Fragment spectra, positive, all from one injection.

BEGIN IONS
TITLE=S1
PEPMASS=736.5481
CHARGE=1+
454.290 100 C26H41NNaO4+
455.294 30
456.299 4
736.546 77 C44H75NNaO6+ (precursor)
END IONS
Likely formula C44H75NO6 ([M+Na]+, ion C44H75NNaO6+). Elutes at 9.0 min.
Chance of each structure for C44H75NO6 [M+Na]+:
  CCCCCCCCC=CCCCCCCCC(=O)OC1CCC2(C)C(CCC3C2CC(O)C2(C)C(C(C)CCC(=O)NCC(=O)O)CCC32)C1 (in silico): 8%
  CCCCCCCCC=CCCCCCCCC(=O)OC1CC2C(CCC3CC(O)CCC32C)C2CCC(C(C)CCC(=O)NCC(=O)O)C12C (in silico): 5%
  CCCCCCCCC=CCCCCCCCC(=O)OC1CC2CC(O)CCC2(C)C2CCC3(C)C(C(C)CCC(=O)NCC(=O)O)CCC3C12 (in silico): 3%
  none of these: 84%

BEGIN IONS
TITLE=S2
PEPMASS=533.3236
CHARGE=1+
126.021 21 C2H8NO3S+
208.061 13 C10H10NO4+
227.139 21 C11H19N2O3+
319.243 21
336.121 20
337.250 57
338.249 12
462.266 100 C26H40NO4S+ (H9NO3 lost)
463.264 31
500.208 15
END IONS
Tentative: Taurocholic acid (C26H45NO7S, [M+NH4]+), C1CC(C(C)CCC(O)=NCCS(=O)(=O)O)C2(C)C(O)CC3C(C(O)CC4CC(O)CCC43C)C12, or a close isomer. Elutes at 4.3 min.

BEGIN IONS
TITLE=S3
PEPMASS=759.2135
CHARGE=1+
177.053 11
197.046 7 C9H9O5+
199.040 5 C12H7O3+
215.036 6 C12H7O4+
215.059 11
239.099 4
391.098 100
392.107 25
393.100 6
END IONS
The ion is C34H40NaO18+. Elutes at 2.9 min.

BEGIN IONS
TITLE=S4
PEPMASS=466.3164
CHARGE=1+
199.146 45 C15H19+
209.129 33
213.160 27
225.163 37 C17H21+
227.142 64 C16H19O+
319.242 80 C24H31+
337.253 100 C24H33O+
338.253 29 C16H36NO6+
339.262 39
412.279 59
END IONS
The ion is C26H44NO6+. Elutes at 5.8 min.

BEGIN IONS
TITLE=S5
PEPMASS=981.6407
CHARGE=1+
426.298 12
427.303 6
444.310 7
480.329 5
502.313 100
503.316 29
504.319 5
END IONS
Best ion formula, uncertain: C54H90N2NaO12+. Elutes at 4.9 min.

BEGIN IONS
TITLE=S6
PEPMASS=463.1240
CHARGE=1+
313.071 100 C17H13O6+
314.074 17
339.085 22 C19H15O6+
343.079 48 C18H15O7+
353.096 15
367.079 28 C20H15O7+ (C2H8O4 lost)
379.080 9 C21H15O7+ (CH8O4 lost)
391.079 12 C22H15O7+ (H8O4 lost)
409.092 11 C22H17O8+ (3 H2O lost)
427.101 8 C22H19O9+ (2 H2O lost)
END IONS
The ion is C22H23O11+. Elutes at 3.0 min.

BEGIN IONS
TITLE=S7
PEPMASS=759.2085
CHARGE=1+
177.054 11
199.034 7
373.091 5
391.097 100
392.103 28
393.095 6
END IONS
The ion is C34H40NaO18+. Elutes at 2.9 min.

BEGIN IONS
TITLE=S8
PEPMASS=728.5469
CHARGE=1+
158.083 9 C7H12NO3+
184.072 23
209.133 14 C16H17+
213.164 9 C16H21+
227.143 20 C16H19O+
319.240 25 C24H31+
337.251 65 C24H33O+
338.255 15
412.282 100
413.284 29
END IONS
The ion is C44H74NO7+. Elutes at 8.2 min.

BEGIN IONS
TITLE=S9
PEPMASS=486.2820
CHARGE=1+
335.233 2 C22H32NaO+
336.122 1
393.244 1
410.269 1
411.247 12 C24H36NaO4+ (C2H5NO2 lost)
412.254 3
428.284 1 C26H38NO4+ (H3NaO2 lost)
468.269 7 C26H39NNaO5+ (H2O lost)
469.276 2
486.281 100 C26H41NNaO6+ (precursor)
END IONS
Likely formula C26H41NO6 ([M+Na]+, ion C26H41NNaO6+). Elutes at 4.5 min.
Chance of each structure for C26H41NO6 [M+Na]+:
  7-oxo-glycodeoxycholate, CC(CCC(=O)NCC(=O)O)C1CCC2C3C(=O)CC4CC(O)CCC4(C)C3CC(O)C12C: 36%
  none of these: 64%

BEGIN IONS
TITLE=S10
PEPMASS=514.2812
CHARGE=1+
126.020 25 C5H4NO3+
199.148 19 C15H19+
208.064 36 C7H14NO4S+
209.133 31 C16H17+
227.143 34 C16H19O+
253.156 24
317.224 28 C24H29+
335.237 100
336.239 23
460.250 32 C26H38NO4S+ (3 H2O lost)
END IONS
C26H43NO7S, [M+H]+: CC(CCC(=O)NCCS(=O)(=O)O)C1CCC2C3C(O)CC4CC(=O)CCC4(C)C3CC(O)C12C or an isomer (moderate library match). Elutes at 3.9 min.

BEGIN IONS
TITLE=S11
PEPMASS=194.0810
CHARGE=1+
117.055 4 C5H9O3+ (C5H3N lost)
118.064 11 C8H8N+ (C2H4O3 lost)
146.060 45 C9H8NO+ (CH4O2 lost)
164.071 4 C9H10NO2+ (CH2O lost)
176.072 100 C10H10NO2+ (H2O lost)
177.074 14
194.079 26 C10H12NO3+ (precursor)
END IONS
Likely formula C10H11NO3 ([M+H]+, ion C10H12NO3+). Elutes at 0.8 min.
Chance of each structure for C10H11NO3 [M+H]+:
  5,6,7,8-tetrahydro-[1,3]dioxolo[4,5-g]quinolin-7-ol, OC1CNc2cc3c(cc2C1)OCO3: 10%
  5,6,7,8-tetrahydro-[1,3]dioxolo[4,5-g]quinolin-6-ol, OC1CCc2cc3c(cc2N1)OCO3: 5%
  CN1CC(O)c2cc3c(cc21)OCO3 (in silico): 3%
  none of these: 82%

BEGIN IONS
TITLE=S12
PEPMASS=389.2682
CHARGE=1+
143.084 38
149.025 47 C8H5O3+
183.118 40 C14H15+
211.147 44 C16H19+
245.154 44 C16H21O2+
253.193 36 C19H25+
317.229 35 C24H29+ (H8O4 lost)
335.232 64
353.245 100 C24H33O2+ (2 H2O lost)
371.257 37 C24H35O3+ (H2O lost)
END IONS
The ion is C24H37O4+. Elutes at 4.7 min.
Chance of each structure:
  7-Ketodeoxycholic acid, CC(CCC(=O)O)C1CCC2C3C(=O)CC4CC(O)CCC4(C)C3CC(O)C12C as [M+H-H2O]+: 26%
  3alpha,12alpha-Dihydroxy-5beta-chola-7,14-dien-24-oic Acid, CC(CCC(=O)O)C1CC=C2C3=CCC4CC(O)CCC4(C)C3CC(O)C21C as [M+H]+: 4%
  none of these: 70%

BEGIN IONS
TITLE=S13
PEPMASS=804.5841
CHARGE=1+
120.967 14 C2H2O4P+
146.982 21 C2H5NaO4P+
148.005 18
164.010 29
184.073 100
226.953 19
476.273 17
733.509 17 C41H75NaO7P+ (C4H9N lost)
761.555 20
804.582 19 C45H84NNaO7P+ (precursor)
END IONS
The ion is C45H84NNaO7P+. Another ion of the same compound would help confirm this. Elutes at 8.9 min.

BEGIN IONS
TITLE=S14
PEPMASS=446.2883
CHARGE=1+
199.149 24 C15H19+
209.133 32 C16H17+
227.142 56 C16H19O+
235.147 20 C18H19+
253.159 23 C18H21O+
317.225 44 C24H29+
335.236 100 C24H31O+
336.238 25
353.245 42 C24H33O2+ (C2H7NO3 lost)
428.278 18 C26H38NO4+ (H2O lost)
END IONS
The ion is C26H40NO5+. Elutes at 4.3 min.

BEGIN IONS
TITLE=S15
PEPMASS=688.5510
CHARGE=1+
158.083 12
161.130 8
201.164 10 C15H21+
215.180 14 C16H23+
229.161 11
321.255 17 C24H33+
339.266 39 C24H35O+
340.271 9
414.297 100
415.300 29
END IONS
The ion is C42H74NO6+. Elutes at 9.0 min.

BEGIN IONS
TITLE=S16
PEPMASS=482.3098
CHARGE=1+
209.132 61 C16H17+
225.163 25 C17H21+
227.142 51 C16H19O+
317.224 55 C24H29+
335.235 100 C24H31O+
336.123 35
336.237 25
353.246 24 C24H33O2+
410.266 47
428.280 23 C26H38NO4+ (3 H2O lost)
END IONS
Likely formula C26H43NO7 ([M+H]+, ion C26H44NO7+). Class: Steroids and steroid derivatives. Elutes at 3.8 min.
Chance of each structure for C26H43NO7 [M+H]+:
  CC(CCC(=O)NCC(=O)O)C1CCC2C3C(O)CC4C(O)C(O)CCC4(C)C3CC(O)C12C: 6%
  CC(CCC(=O)NCC(=O)O)C1CCC2C3C(O)C(O)C4CC(O)CCC4(C)C3CC(O)C12C (in silico): 5%
  CC(CCC(=O)NCC(=O)O)C1CCC2C3C(O)CC4CC(O)CC(O)C4(C)C3CC(O)C12C (in silico): 3%
  none of these: 86%

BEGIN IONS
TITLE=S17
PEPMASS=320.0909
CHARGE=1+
277.069 4
290.088 8
292.098 18 C18H14NO3+ (CO lost)
293.100 4
307.082 94
308.082 7
318.096 5
320.091 100 C19H14NO4+ (precursor)
END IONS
The ion is C19H14NO4+. Possibly formed in the source. Elutes at 3.6 min.

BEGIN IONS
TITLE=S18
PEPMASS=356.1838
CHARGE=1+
177.079 5
190.088 4 C11H12NO2+
192.102 100 C11H14NO2+
193.104 14
356.181 17
END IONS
The ion is C21H26NO4+. Elutes at 3.3 min.

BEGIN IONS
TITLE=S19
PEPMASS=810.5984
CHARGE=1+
146.981 36
184.073 100 C5H15NO4P+
185.074 7
207.998 6
625.516 10
626.523 5 C37H73NO4P+
627.531 7
749.510 5
808.577 7
810.594 10 C46H85NO8P+ (precursor)
END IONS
Likely formula C46H84NO8P ([M+H]+, ion C46H85NO8P+). Elutes at 7.3 min.

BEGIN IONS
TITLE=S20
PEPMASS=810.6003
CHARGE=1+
146.981 47 C2H5NaO4P+
184.074 100
605.549 9
606.552 5
625.512 7
627.531 14
628.532 8
751.525 10 C41H77NaO8P+ (C3H9N lost)
808.586 6
810.599 12 C44H86NNaO8P+ (precursor)
END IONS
The ion is C44H86NNaO8P+. Elutes at 8.5 min.

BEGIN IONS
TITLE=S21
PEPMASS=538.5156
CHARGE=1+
200.950 6
252.268 13 C17H34N+
264.268 100 C18H34N+
265.270 17
282.279 10 C18H36NO+
END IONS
Fragments are those of a ceramide. Mass fits Cer 18:1;O2/16:0, C34H67NO3, as [M+H]+. Elutes at 9.4 min.

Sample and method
Source given for the study: animalia
Acquired on: maXis
Preparation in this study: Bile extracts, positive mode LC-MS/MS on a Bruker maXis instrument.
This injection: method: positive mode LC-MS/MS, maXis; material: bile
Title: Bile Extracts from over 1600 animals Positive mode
